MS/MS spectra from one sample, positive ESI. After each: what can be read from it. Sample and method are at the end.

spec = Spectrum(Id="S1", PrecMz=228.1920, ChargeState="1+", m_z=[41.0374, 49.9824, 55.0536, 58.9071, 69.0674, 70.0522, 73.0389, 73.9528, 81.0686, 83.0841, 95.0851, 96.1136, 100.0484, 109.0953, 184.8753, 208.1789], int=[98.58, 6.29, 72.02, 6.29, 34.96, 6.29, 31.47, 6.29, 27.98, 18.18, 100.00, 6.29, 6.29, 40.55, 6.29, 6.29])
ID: Composition C13H26NO2+; not identified further. Estimated probability 0.98. tR 11.4 min. Energy setting: 20.
Peak formulas, by exact mass: 41.0374 = C3H5+; 55.0536 = C4H7+; 81.0686 = C6H9+; 83.0841 = C6H11+; 95.0851 = C7H11+

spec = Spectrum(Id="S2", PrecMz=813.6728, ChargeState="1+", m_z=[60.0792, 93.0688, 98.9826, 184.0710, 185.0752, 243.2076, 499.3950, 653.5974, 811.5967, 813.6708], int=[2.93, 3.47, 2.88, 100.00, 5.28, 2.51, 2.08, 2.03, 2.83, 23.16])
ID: Lipid SM 42:2;O2 (C47H93N2O6P, [M+H]+); chains and positions are not fixed. Estimated probability 0.93. tR 11.5 min. Energy setting: 20.
Peak formulas, by exact mass: 184.0710 = C5H15NO4P+; 813.6708 = C47H94N2O6P+ (precursor)

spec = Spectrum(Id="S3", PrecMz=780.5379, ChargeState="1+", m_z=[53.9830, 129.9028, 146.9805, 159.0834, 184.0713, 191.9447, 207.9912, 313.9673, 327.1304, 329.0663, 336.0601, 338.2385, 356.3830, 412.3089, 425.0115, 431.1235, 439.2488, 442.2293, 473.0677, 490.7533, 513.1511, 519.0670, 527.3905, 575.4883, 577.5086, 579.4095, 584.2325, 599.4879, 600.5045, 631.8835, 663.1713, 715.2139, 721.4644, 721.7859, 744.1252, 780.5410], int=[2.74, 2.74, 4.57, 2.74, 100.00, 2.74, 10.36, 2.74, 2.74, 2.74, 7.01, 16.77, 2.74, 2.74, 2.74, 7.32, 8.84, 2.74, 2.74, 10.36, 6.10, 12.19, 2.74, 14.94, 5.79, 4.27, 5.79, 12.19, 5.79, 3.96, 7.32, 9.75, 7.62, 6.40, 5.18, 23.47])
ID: Composition C42H80NNaO8P+; not identified further. Another ion of the same compound would help confirm this. Estimated probability 0.97. tR 11.6 min. Energy setting: 20.
Peak formulas, by exact mass: 146.9805 = C2H5NaO4P+; 780.5410 = C42H80NNaO8P+ (precursor)

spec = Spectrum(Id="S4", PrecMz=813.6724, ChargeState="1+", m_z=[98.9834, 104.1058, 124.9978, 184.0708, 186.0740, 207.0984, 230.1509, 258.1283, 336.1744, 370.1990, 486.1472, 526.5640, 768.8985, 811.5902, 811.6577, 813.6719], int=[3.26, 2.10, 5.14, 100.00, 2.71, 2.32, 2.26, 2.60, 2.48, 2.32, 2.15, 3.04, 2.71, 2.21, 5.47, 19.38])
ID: Lipid SM 42:2;O2 (C47H93N2O6P, [M+H]+); chains and positions are not fixed. Estimated probability 1.00. tR 11.7 min. Energy setting: 20.
Peak formulas, by exact mass: 184.0708 = C5H15NO4P+; 813.6719 = C47H94N2O6P+ (precursor)

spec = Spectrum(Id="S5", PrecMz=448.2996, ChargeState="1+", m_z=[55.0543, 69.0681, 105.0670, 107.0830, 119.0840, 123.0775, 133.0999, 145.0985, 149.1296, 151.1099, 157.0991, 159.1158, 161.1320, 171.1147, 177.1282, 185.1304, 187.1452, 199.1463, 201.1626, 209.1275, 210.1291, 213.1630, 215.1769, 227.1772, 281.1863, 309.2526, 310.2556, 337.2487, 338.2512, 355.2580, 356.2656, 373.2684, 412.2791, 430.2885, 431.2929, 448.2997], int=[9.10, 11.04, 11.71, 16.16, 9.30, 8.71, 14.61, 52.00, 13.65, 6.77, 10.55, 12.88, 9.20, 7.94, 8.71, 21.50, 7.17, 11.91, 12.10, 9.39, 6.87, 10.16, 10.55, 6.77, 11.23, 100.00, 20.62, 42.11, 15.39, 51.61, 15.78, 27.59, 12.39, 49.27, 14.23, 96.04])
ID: Likely formula C26H41NO5 ([M+H]+, ion C26H42NO5+). Estimated probability 0.92. tR 11.3 min. Energy setting: 20.
Ranked candidates for C26H41NO5 [M+H]+: 14% CC(CCC(=O)NCC(=O)O)C1CCC2C3CCC4CC(O)CCC4(C)C3CC(=O)C12C (in silico); 86% none of these
Peak formulas, by exact mass: 55.0543 = C4H7+; 69.0681 = C5H9+; 119.0840 = C9H11+; 133.0999 = C10H13+; 151.1099 = C10H15O+; 157.0991 = C12H13+; 159.1158 = C12H15+; 161.1320 = C12H17+; 171.1147 = C13H15+; 177.1282 = C12H17O+; 185.1304 = C14H17+; 187.1452 = C14H19+; 199.1463 = C15H19+; 201.1626 = C15H21+; 210.1291 = C15H16N+; 213.1630 = C16H21+; 215.1769 = C16H23+; 227.1772 = C17H23+; 309.2526 = C23H33+; 337.2487 = C24H33O+; 355.2580 = C24H35O2+ loss of C2H7NO3; 373.2684 = C24H37O3+ loss of C2H5NO2; 412.2791 = C26H38NO3+ loss of 2 H2O; 430.2885 = C26H40NO4+ loss of H2O; 448.2997 = C26H42NO5+ (precursor)

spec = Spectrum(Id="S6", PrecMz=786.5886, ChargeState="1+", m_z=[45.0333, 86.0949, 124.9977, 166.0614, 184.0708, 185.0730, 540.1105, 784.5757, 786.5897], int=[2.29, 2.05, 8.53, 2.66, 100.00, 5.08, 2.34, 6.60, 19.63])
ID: Composition C44H85NO8P+; not identified further. Estimated probability 1.00. tR 11.5 min. Energy setting: 20.
Peak formulas, by exact mass: 124.9977 = C2H6O4P+; 184.0708 = C5H15NO4P+; 786.5897 = C44H85NO8P+ (precursor)

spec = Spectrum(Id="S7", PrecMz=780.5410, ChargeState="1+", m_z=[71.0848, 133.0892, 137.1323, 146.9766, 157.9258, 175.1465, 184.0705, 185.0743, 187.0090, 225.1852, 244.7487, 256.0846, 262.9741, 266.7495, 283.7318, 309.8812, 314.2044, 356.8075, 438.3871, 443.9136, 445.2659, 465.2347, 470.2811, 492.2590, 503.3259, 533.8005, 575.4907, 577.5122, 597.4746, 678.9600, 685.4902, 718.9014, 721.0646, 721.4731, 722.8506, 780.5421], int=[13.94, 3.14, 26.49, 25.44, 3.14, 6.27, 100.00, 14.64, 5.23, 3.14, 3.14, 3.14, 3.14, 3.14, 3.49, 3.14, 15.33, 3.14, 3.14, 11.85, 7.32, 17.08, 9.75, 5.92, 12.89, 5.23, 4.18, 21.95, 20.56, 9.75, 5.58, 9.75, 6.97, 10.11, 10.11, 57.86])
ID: Composition C42H80NNaO8P+; not identified further. Another ion of the same compound would help confirm this. Estimated probability 0.92. tR 11.4 min. Energy setting: 20.
Peak formulas, by exact mass: 71.0848 = C5H11+; 137.1323 = C10H17+; 465.2347 = C23H39NaO6P+; 470.2811 = C21H45NO8P+; 721.4731 = C39H71NaO8P+ loss of C3H9N; 780.5421 = C42H80NNaO8P+ (precursor)

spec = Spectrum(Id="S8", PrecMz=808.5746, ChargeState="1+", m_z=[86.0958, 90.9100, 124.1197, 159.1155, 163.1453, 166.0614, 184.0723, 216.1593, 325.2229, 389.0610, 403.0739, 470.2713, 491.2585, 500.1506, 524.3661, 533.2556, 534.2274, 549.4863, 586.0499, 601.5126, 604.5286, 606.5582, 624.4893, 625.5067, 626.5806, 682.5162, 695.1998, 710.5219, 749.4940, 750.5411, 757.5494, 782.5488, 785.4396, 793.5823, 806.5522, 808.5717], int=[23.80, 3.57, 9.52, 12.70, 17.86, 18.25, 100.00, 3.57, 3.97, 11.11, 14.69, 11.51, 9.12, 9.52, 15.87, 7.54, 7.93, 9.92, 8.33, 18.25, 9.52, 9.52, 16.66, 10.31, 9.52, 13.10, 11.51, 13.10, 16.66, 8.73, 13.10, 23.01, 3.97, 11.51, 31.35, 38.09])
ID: Composition C44H84NNaO8P+; not identified further. Likely class: Glycerophospholipids. Another ion of the same compound would help confirm this. Estimated probability 0.98. tR 11.7 min. Energy setting: 20.
Peak formulas, by exact mass: 86.0958 = C5H12N+; 524.3661 = C26H55NO7P+; 808.5717 = C44H84NNaO8P+ (precursor)

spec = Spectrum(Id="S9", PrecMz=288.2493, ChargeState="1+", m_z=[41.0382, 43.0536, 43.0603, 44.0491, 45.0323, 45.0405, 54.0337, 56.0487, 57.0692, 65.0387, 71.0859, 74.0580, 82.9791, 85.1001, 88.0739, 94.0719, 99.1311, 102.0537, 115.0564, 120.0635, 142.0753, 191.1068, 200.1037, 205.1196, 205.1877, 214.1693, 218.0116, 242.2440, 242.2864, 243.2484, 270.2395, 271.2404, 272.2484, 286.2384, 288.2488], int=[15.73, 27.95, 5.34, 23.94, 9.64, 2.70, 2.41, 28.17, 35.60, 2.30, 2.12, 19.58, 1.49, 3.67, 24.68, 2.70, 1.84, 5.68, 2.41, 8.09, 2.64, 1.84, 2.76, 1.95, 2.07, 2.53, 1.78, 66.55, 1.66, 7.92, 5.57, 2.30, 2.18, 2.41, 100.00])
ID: Likely formula C16H33NO3 ([M+H]+, ion C16H34NO3+). Estimated probability 0.97. tR 11.4 min. Energy setting: 20.
Ranked candidates for C16H33NO3 [M+H]+: 48% 2-[dodecyl(2-hydroxyethyl)amino]acetic acid, CCCCCCCCCCCCN(CCO)CC(=O)O; 52% none of these
Peak formulas, by exact mass: 41.0382 = C3H5+; 43.0536 = C3H7+; 44.0491 = C2H6N+; 45.0323 = C2H5O+; 56.0487 = C3H6N+; 57.0692 = C4H9+; 74.0580 = C3H8NO+; 85.1001 = C6H13+; 88.0739 = C4H10NO+; 102.0537 = C4H8NO2+; 120.0635 = C4H10NO3+; 242.2440 = C15H32NO+ loss of CH2O2; 270.2395 = C16H32NO2+ loss of H2O; 288.2488 = C16H34NO3+ (precursor)

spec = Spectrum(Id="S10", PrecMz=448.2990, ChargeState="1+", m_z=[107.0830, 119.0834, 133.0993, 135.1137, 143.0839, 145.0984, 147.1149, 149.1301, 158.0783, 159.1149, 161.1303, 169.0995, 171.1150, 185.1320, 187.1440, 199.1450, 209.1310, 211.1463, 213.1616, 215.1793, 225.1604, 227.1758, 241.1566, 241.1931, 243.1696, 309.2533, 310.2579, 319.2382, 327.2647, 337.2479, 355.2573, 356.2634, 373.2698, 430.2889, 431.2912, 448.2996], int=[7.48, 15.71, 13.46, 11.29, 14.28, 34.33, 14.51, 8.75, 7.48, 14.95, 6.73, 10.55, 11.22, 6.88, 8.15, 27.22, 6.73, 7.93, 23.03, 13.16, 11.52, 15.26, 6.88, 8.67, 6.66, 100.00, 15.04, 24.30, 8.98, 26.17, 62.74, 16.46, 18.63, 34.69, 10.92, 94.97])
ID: Composition C26H42NO5+; not identified further. Likely class: Steroids and steroid derivatives. Estimated probability 0.98. tR 11.3 min. Energy setting: 20.
Peak formulas, by exact mass: 119.0834 = C9H11+; 133.0993 = C10H13+; 143.0839 = C11H11+; 147.1149 = C11H15+; 149.1301 = C11H17+; 159.1149 = C12H15+; 161.1303 = C12H17+; 169.0995 = C13H13+; 171.1150 = C13H15+; 185.1320 = C14H17+; 199.1450 = C15H19+; 209.1310 = C16H17+; 211.1463 = C16H19+; 213.1616 = C16H21+; 215.1793 = C16H23+; 225.1604 = C17H21+; 227.1758 = C17H23+; 241.1566 = C17H21O+; 241.1931 = C18H25+; 309.2533 = C23H33+; 319.2382 = C24H31+; 327.2647 = C23H35O+; 337.2479 = C24H33O+; 355.2573 = C24H35O2+ loss of C2H7NO3; 373.2698 = C24H37O3+ loss of C2H5NO2; 430.2889 = C26H40NO4+ loss of H2O; 448.2996 = C26H42NO5+ (precursor)

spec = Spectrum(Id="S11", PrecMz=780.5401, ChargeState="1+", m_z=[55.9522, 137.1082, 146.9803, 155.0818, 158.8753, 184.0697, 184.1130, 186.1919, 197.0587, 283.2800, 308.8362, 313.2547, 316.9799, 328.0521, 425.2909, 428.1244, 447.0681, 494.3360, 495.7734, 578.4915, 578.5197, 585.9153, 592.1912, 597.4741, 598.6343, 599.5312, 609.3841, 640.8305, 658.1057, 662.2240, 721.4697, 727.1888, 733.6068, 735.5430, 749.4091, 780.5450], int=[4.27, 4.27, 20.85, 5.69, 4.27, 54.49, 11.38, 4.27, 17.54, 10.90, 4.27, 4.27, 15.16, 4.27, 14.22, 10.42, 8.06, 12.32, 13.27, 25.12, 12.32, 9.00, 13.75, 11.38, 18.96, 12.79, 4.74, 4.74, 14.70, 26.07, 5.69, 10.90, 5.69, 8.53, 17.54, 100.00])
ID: Composition C42H80NNaO8P+; not identified further. Another ion of the same compound would help confirm this. Estimated probability 0.98. tR 11.6 min. Energy setting: 20.
Peak formulas, by exact mass: 146.9803 = C2H5NaO4P+; 184.1130 = C13H14N+; 197.0587 = C13H9O2+; 313.2547 = C22H33O+; 609.3841 = C32H59NaO7P+; 721.4697 = C39H71NaO8P+ loss of C3H9N; 780.5450 = C42H80NNaO8P+ (precursor)

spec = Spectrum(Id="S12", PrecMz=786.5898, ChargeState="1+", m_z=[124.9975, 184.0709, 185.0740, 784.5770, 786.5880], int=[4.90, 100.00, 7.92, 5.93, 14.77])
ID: Composition C44H85NO8P+; not identified further. Likely class: Glycerophospholipids. Estimated probability 1.00. tR 11.7 min. Energy setting: 20.
Peak formulas, by exact mass: 124.9975 = C2H6O4P+; 184.0709 = C5H15NO4P+; 786.5880 = C44H85NO8P+ (precursor)

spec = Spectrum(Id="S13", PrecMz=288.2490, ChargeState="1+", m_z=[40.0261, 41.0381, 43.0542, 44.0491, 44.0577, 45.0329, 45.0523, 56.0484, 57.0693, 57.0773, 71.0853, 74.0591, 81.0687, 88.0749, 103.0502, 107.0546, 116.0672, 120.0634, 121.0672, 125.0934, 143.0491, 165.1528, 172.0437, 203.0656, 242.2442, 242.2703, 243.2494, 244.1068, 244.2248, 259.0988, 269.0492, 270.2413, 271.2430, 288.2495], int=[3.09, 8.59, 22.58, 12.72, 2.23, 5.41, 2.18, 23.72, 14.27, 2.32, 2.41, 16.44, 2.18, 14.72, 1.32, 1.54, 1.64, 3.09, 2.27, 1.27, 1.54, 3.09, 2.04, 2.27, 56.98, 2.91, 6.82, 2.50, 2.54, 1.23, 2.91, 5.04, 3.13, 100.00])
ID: Likely formula C16H33NO3 ([M+H]+, ion C16H34NO3+). Estimated probability 0.95. tR 11.4 min. Energy setting: 20.
Ranked candidates for C16H33NO3 [M+H]+: 50% 2-[dodecyl(2-hydroxyethyl)amino]acetic acid, CCCCCCCCCCCCN(CCO)CC(=O)O; 50% none of these
Peak formulas, by exact mass: 41.0381 = C3H5+; 43.0542 = C3H7+; 44.0491 = C2H6N+; 45.0329 = C2H5O+; 56.0484 = C3H6N+; 57.0693 = C4H9+; 71.0853 = C5H11+; 74.0591 = C3H8NO+; 88.0749 = C4H10NO+; 120.0634 = C4H10NO3+; 242.2442 = C15H32NO+ loss of CH2O2; 244.2248 = C14H30NO2+ loss of C2H4O; 270.2413 = C16H32NO2+ loss of H2O; 288.2495 = C16H34NO3+ (precursor)

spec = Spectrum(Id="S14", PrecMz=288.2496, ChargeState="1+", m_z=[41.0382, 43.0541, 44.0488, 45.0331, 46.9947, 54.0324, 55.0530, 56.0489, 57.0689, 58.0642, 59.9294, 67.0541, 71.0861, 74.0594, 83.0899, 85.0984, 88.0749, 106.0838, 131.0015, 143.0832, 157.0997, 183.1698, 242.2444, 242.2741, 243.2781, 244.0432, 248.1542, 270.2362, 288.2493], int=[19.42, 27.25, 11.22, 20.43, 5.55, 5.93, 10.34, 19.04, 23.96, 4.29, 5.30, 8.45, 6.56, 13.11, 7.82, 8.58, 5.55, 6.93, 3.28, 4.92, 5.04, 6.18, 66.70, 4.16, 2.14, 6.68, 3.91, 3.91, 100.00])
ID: Likely formula C16H33NO3 ([M+H]+, ion C16H34NO3+). Estimated probability 0.94. tR 11.3 min. Energy setting: 20.
Ranked candidates for C16H33NO3 [M+H]+: 48% 2-[dodecyl(2-hydroxyethyl)amino]acetic acid, CCCCCCCCCCCCN(CCO)CC(=O)O; 52% none of these
Peak formulas, by exact mass: 41.0382 = C3H5+; 43.0541 = C3H7+; 44.0488 = C2H6N+; 45.0331 = C2H5O+; 54.0324 = C3H4N+; 55.0530 = C4H7+; 56.0489 = C3H6N+; 57.0689 = C4H9+; 58.0642 = C3H8N+; 67.0541 = C5H7+; 71.0861 = C5H11+; 74.0594 = C3H8NO+; 88.0749 = C4H10NO+; 106.0838 = C4H12NO2+; 242.2444 = C15H32NO+ loss of CH2O2; 288.2493 = C16H34NO3+ (precursor)

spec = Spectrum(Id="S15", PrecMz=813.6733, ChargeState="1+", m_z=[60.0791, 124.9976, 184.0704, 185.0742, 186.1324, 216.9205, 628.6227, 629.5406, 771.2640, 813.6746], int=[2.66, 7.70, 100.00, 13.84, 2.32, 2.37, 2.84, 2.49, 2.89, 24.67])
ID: Lipid SM 42:2;O2 (C47H93N2O6P, [M+H]+); chains and positions are not fixed. Estimated probability 0.94. tR 11.7 min. Energy setting: 20.
Peak formulas, by exact mass: 184.0704 = C5H15NO4P+; 813.6746 = C47H94N2O6P+ (precursor)

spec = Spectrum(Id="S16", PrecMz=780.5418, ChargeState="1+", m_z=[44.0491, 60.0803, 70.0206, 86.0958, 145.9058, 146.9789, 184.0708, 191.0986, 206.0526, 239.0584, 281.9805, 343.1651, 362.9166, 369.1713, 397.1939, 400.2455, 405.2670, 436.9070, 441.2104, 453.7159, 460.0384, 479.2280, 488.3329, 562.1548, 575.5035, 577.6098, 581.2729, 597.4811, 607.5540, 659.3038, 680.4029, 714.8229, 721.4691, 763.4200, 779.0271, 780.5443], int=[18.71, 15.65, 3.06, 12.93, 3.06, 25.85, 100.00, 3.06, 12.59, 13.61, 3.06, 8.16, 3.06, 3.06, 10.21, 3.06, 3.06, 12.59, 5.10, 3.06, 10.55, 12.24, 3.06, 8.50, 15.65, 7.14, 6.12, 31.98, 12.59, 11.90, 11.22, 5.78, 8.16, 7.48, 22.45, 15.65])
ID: Composition C42H80NNaO8P+; not identified further. Likely class: Glycerophospholipids. Another ion of the same compound would help confirm this. Estimated probability 0.96. tR 11.4 min. Energy setting: 20.
Peak formulas, by exact mass: 44.0491 = C2H6N+; 60.0803 = C3H10N+; 86.0958 = C5H12N+; 206.0526 = C5H14NNaO4P+; 721.4691 = C39H71NaO8P+ loss of C3H9N; 780.5443 = C42H80NNaO8P+ (precursor)

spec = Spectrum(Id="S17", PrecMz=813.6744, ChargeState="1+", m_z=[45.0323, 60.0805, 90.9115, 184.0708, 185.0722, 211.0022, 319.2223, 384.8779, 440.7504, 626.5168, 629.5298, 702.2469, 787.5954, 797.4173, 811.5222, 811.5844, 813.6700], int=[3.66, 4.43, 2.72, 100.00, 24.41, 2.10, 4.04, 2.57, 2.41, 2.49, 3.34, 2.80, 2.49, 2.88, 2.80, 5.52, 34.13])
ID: [M+H]+ of SM 42:2;O2, C47H93N2O6P (rule-based lipid annotation). Sum composition; the individual chains are not resolved. tR 11.5 min. Energy setting: 20.
Peak formulas, by exact mass: 60.0805 = C3H10N+; 184.0708 = C5H15NO4P+

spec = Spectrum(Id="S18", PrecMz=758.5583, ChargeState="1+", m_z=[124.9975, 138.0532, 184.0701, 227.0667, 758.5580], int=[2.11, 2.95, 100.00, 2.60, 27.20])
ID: Composition C42H81NO8P+; not identified further. Estimated probability 1.00. tR 11.3 min. Energy setting: 20.

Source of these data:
Species: Homo sapiens
Acquired on: Bruker TIMS tof MS
Preparation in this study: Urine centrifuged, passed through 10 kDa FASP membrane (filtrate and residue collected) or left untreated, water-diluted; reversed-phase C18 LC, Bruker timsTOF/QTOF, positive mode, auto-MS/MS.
Material: urine
Extract: FASP filtrate
Sample: factor: Metabolite peak Area; chromatography: Reversed phase; Bruker Intensity Solo 1.8 C18-2 (2.1 × 100 mm 1.8 μm 90 Å)
Study: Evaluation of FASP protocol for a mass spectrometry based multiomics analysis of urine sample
